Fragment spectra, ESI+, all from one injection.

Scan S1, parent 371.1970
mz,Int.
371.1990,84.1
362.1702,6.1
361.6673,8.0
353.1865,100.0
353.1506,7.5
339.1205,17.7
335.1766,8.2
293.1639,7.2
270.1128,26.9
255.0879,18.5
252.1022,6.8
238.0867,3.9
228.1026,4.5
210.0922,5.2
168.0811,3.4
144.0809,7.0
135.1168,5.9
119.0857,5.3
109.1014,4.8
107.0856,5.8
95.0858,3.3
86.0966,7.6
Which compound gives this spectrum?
Unknown. Eluted at 199 s.

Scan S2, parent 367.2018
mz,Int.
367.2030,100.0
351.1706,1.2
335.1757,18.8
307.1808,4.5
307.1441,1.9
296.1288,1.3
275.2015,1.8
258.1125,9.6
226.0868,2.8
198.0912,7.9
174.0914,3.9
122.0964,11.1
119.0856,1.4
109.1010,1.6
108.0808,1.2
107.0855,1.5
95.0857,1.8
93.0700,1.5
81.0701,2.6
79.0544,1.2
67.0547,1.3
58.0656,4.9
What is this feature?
Assigned ions: 335.1757 C21H23N2O2+, 122.0964 C8H12N+. Level 3: related to the [M+H-H2O]+ ion of a known compound, COC(=O)C12CC3CC(C(C)O)C1N(CCc1c2[nH]c2ccccc12)C3, with +CH2O (+30.0106 Da). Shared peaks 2, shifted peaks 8. Ion formula C22H27N2O3+. The scaffold is a hypothesis. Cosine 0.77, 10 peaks. Eluted at 217 s.

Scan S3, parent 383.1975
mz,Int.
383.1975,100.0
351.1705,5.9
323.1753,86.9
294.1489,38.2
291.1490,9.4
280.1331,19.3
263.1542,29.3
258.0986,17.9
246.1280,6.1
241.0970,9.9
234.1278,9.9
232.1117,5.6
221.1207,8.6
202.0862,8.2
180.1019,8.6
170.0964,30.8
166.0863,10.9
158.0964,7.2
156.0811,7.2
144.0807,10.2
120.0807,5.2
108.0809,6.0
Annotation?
Assigned ions: 323.1753 C20H23N2O2+, 294.1489 C19H20NO2+, 280.1331 C18H18NO2+, 263.1542 C18H19N2+, 170.0964 C12H12N+, 166.0863 C9H12NO2+. Ion C22H27N2O4+, likely [M+H]+ of C22H26N2O4; structure open. Eluted at 209 s.

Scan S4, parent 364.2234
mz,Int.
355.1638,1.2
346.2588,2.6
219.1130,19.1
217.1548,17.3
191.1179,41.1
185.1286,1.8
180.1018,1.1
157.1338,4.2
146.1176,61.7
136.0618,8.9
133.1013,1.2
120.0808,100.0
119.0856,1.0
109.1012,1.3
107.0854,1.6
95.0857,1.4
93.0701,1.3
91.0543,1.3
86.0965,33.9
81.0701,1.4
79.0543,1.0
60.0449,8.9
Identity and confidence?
Peaks explained: 146.1176 C7H16NO2+, 120.0808 C8H10N+. Ion C19H30N3O4+, likely [M+H]+ of C19H29N3O4; structure open. Class: Polypeptides. Eluted at 215 s.
Chance of each structure for C19H29N3O4 [M+H]+: COC(=O)C(CC(C)C)NC(=O)C(Cc1ccccc1)NC(=O)C(C)N (in silico) 14%; none of these 86%

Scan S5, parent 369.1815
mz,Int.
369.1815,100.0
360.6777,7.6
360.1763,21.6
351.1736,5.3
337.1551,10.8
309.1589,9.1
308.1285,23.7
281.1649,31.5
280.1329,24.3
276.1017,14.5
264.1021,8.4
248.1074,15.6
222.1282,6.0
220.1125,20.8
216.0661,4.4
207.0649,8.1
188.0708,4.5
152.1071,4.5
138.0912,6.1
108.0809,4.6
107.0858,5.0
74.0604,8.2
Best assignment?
Ion C21H25N2O4+, likely [M+H]+ of C21H24N2O4; structure open. Eluted at 209 s.
Chance of each structure for C21H24N2O4 [M+H]+: CC=C1CN(CCO)C2CC1C(C(=O)OC)n1c2c(C=O)c2ccccc21 (in silico) 11%; none of these 89%

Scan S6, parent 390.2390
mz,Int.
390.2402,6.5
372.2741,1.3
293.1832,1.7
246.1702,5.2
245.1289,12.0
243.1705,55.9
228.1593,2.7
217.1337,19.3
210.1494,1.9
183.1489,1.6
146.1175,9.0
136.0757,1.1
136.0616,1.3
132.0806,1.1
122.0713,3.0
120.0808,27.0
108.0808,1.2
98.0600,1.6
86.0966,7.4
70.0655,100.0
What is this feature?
Assigned ions: 243.1705 C12H23N2O3+, 120.0808 C8H10N+, 70.0655 C4H8N+. Ion C21H32N3O4+, likely [M+H]+ of C21H31N3O4; structure open. Eluted at 218 s.
Chance of each structure for C21H31N3O4 [M+H]+: COC(=O)C(CC(C)C)NC(=O)C1CCCN1C(=O)C(N)Cc1ccccc1 (in silico) 12%; CCC(C)C(NC(=O)C1CCCN1C(=O)C(N)Cc1ccccc1)C(=O)OC (in silico) 6%; none of these 82%

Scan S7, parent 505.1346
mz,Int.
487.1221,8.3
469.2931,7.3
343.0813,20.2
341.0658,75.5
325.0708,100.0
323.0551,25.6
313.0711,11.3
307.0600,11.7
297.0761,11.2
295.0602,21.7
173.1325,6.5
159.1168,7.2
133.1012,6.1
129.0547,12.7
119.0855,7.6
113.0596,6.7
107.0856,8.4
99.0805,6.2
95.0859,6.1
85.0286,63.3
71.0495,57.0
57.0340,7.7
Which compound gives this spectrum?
Fragments: 341.0658 C18H13O7+, 325.0708 C18H13O6+, 85.0286 C4H5O2+, 71.0495 C4H7O+. The ion is C24H25O12+. Eluted at 208 s.

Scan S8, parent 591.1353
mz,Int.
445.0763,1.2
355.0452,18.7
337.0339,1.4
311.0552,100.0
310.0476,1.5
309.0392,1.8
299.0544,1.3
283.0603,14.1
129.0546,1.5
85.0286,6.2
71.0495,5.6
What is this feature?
Assigned ions: 355.0452 C18H11O8+, 311.0552 C17H11O6+. Formula C27H26O15 ([M+H]+), rings plus double bonds: 15. No structure assigned. Eluted at 202 s.

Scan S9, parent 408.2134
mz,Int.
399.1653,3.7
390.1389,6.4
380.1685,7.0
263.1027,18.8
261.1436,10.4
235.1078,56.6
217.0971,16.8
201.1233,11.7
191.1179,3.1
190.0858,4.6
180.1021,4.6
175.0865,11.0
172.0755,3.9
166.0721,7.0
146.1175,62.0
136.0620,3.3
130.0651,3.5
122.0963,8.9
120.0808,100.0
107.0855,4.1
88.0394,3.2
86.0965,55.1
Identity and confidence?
Assigned ions: 235.1078 C12H15N2O3+, 146.1175 C7H16NO2+, 120.0808 C8H10N+. Ion C20H30N3O6+, likely [M+H]+ of C20H29N3O6; structure open. Class: Polypeptides. Eluted at 212 s.

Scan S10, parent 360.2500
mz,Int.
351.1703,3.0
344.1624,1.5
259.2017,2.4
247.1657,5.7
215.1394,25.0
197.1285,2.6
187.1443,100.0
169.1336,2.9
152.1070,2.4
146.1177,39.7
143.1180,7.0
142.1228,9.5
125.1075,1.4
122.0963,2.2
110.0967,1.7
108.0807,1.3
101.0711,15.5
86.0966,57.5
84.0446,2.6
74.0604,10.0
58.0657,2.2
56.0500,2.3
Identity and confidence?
Peaks explained: 187.1443 C9H19N2O2+, 86.0966 C5H12N+. Ion C17H34N3O5+, likely [M+H]+ of C17H33N3O5; structure open. Eluted at 198 s.

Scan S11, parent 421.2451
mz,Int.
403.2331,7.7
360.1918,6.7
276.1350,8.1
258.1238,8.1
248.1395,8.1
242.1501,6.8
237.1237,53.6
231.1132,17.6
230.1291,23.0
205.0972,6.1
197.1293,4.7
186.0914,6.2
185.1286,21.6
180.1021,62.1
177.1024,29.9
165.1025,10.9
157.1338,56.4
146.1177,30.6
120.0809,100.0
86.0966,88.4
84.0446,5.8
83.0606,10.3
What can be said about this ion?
Main product ions: 237.1237 C12H17N2O3+, 180.1021 C10H14NO2+, 157.1338 C8H17N2O+, 146.1177 C7H16NO2+, 120.0809 C8H10N+, 86.0966 C5H12N+. Ion C21H33N4O5+, likely [M+H]+ of C21H32N4O5; structure open. Eluted at 205 s.
Chance of each structure for C21H32N4O5 [M+H]+: COC(=O)C(CC(C)C)NC(=O)C(Cc1ccccc1)NC(=O)C(N)CCC(N)=O (in silico) 12%; CCC(C)C(NC(=O)C(Cc1ccccc1)NC(=O)C(N)CCC(N)=O)C(=O)OC (in silico) 5%; none of these 83%

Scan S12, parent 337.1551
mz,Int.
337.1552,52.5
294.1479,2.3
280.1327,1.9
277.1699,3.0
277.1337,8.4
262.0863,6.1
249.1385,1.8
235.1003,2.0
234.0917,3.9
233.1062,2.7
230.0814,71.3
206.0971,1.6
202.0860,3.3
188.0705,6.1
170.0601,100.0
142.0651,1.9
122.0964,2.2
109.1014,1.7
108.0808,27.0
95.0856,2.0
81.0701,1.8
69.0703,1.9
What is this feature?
Peaks explained: 277.1337 C18H17N2O+, 230.0814 C13H12NO3+, 170.0601 C11H8NO+, 108.0808 C7H10N+. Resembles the [M+H-H2O]+ spectrum of Mitraphylline (COC(=O)C1=COC(C)C2CN3CCC4(C(O)=Nc5ccccc54)C3CC12, m/z 351.1703); the precursor differs by -CH2. 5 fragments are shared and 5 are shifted. Ion formula C20H21N2O3+. The scaffold is a hypothesis. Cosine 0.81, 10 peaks. Eluted at 209 s.

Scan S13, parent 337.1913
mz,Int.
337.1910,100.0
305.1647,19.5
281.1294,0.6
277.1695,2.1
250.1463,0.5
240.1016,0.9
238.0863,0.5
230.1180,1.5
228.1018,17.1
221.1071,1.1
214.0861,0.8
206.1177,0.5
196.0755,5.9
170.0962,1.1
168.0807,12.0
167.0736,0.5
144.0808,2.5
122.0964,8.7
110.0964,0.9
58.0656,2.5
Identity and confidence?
Fragment formulas: 305.1647 C20H21N2O+, 228.1018 C14H14NO2+. The ion is C21H25N2O2+. Class: Plumeran-type alkaloids. Eluted at 217 s.

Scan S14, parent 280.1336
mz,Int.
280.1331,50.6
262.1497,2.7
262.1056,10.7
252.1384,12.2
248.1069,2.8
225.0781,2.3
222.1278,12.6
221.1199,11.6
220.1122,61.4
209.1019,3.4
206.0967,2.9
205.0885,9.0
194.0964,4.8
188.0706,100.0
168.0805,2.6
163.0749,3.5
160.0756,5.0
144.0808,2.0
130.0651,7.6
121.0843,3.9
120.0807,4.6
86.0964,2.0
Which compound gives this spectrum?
Main product ions: 220.1122 C16H14N+, 188.0706 C11H10NO2+. Best ion formula, uncertain: C18H18NO2+. Eluted at 208 s.

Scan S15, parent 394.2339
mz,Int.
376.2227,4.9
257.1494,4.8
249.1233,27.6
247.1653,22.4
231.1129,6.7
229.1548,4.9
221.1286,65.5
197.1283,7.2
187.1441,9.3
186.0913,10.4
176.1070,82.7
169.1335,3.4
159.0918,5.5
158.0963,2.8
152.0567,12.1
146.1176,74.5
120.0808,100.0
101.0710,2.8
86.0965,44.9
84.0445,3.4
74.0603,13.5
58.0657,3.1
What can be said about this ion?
Main product ions: 249.1233 C13H17N2O3+, 221.1286 C12H17N2O2+, 176.1070 C11H14NO+, 146.1176 C7H16NO2+, 120.0808 C8H10N+, 86.0965 C5H12N+. Ion C20H32N3O5+, likely [M+H]+ of C20H31N3O5; structure open. Eluted at 213 s.
Chance of each structure for C20H31N3O5 [M+H]+: COC(=O)C(CC(C)C)NC(=O)C(NC(=O)C(N)Cc1ccccc1)C(C)O (in silico) 9%; CCC(C)C(NC(=O)C(NC(=O)C(N)Cc1ccccc1)C(C)O)C(=O)OC (in silico) 5%; none of these 86%

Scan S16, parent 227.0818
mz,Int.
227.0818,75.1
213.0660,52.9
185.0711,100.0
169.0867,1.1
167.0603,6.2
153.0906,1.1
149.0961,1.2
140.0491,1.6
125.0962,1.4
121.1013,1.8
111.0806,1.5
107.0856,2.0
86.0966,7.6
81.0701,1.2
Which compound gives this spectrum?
Fragments: 213.0660 C12H9N2O2+, 185.0711 C11H9N2O+. The ion is C13H11N2O2+. Eluted at 200 s.

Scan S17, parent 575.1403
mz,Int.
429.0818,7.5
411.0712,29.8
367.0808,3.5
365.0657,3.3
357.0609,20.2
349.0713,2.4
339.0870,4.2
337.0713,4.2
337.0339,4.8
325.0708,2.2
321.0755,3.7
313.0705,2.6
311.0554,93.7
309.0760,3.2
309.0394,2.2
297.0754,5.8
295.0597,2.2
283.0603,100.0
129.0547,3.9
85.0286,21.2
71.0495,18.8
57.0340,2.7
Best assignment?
Assigned ions: 311.0554 C17H11O6+, 283.0603 C16H11O5+. Ion C27H27O14+, likely [M+H]+ of C27H26O14; structure open. Eluted at 206 s.

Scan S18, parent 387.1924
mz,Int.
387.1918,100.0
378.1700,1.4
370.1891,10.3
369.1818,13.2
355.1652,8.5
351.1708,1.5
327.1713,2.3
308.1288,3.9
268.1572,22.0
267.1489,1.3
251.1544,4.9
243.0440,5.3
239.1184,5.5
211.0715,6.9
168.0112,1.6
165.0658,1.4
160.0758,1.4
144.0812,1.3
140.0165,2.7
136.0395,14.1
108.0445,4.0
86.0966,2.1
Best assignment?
Main product ions: 369.1818 C21H25N2O4+, 136.0395 C7H6NO2+. Ion C21H27N2O5+, likely [M+H]+ of C21H26N2O5; structure open. Eluted at 198 s.

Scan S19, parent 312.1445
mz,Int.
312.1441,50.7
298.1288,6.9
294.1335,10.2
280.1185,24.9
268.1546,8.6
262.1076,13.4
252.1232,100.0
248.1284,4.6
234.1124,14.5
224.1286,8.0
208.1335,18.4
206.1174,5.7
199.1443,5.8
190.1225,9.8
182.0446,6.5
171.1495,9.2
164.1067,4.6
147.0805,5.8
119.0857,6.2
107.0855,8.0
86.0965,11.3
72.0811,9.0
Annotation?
Main product ions: 280.1185 C14H18NO5+, 252.1232 C13H18NO4+. Ion C15H22NO6+, likely [M+H]+ of C15H21NO6; structure open. Eluted at 203 s.
Chance of each structure for C15H21NO6 [M+H]+: Domoic acid, CC(=CC=CC(C)C(=O)O)C1CNC(C(=O)O)C1CC(=O)O 17%; COC(=O)CCC(O)=C1C(=O)CC(C)(C)CC1=NCC(=O)O 10%; none of these 73%

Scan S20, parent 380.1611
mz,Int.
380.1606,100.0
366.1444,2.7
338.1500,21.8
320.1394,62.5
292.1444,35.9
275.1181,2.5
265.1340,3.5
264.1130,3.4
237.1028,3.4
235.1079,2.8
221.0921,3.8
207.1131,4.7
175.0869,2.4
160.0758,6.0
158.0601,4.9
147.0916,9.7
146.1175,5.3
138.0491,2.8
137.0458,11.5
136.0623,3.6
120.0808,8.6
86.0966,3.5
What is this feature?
Fragments: 338.1500 C19H20N3O3+, 320.1394 C19H18N3O2+, 292.1444 C18H18N3O+, 160.0758 C10H10NO+, 147.0916 C9H11N2+, 120.0808 C8H10N+. Ion C21H22N3O4+, likely [M+H]+ of C21H21N3O4; structure open. Eluted at 211 s.

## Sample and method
Source given for the study: environmental samples
Acquired on: Q Exactive
Sample: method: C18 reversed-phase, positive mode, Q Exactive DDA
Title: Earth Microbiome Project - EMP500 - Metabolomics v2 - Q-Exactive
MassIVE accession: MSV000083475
